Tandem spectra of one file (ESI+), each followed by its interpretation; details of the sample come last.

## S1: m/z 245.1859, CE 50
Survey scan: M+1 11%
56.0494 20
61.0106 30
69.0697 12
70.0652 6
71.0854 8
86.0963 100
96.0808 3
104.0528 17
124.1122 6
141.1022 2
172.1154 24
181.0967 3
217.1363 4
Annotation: Ion C12H25N2O3+, likely [M+H]+ of C12H24N2O3; structure open. Class: Carboxylic acids and derivatives. Estimated probability 0.99. Observed at 314 s.
Assigned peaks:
  56.0494 C3H6N+
  69.0697 C5H9+
  70.0652 C4H8N+
  71.0854 C5H11+
  86.0963 C5H12N+
  124.1122 C8H14N+

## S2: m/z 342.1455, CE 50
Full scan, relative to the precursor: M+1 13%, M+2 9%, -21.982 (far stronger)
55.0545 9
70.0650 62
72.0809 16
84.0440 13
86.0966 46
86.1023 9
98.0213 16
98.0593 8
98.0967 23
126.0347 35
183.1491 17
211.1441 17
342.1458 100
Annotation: Ion C13H25N3NaO4S+, likely [M+Na]+ of C13H25N3O4S; structure open. Class: Carboxylic acids and derivatives. This ion alone may not settle the call. Estimated probability 0.93. Observed at 314 s.
Assigned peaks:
  55.0545 C4H7+
  70.0650 C4H8N+
  72.0809 C4H10N+
  84.0440 C4H6NO+
  86.0966 C5H12N+
  98.0213 C2H5NNaO2+
  98.0593 C5H8NO+
  98.0967 C6H12N+
  183.1491 C10H19N2O+
  211.1441 C11H19N2O2+
  342.1458 C13H25N3NaO4S+ (precursor)

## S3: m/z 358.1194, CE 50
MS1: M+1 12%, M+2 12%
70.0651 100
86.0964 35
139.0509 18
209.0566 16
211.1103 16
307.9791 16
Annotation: Ion C13H25KN3O4S+, likely [M+K]+ of C13H25N3O4S; structure open. Class: Carboxylic acids and derivatives. This ion alone may not settle the call. Estimated probability 0.93. Observed at 317 s.
Assigned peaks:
  70.0651 C4H8N+
  86.0964 C5H12N+
  139.0509 C6H7N2O2+
  209.0566 C9H14KO3+

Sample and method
Organism or sample type: Escherichia coli
Acquired on: Thermo Orbitrap Exploris 240
This injection: material: culture supernatant; strain: clinical isolate; time: 0 h; dose: 4x MIC
Dataset: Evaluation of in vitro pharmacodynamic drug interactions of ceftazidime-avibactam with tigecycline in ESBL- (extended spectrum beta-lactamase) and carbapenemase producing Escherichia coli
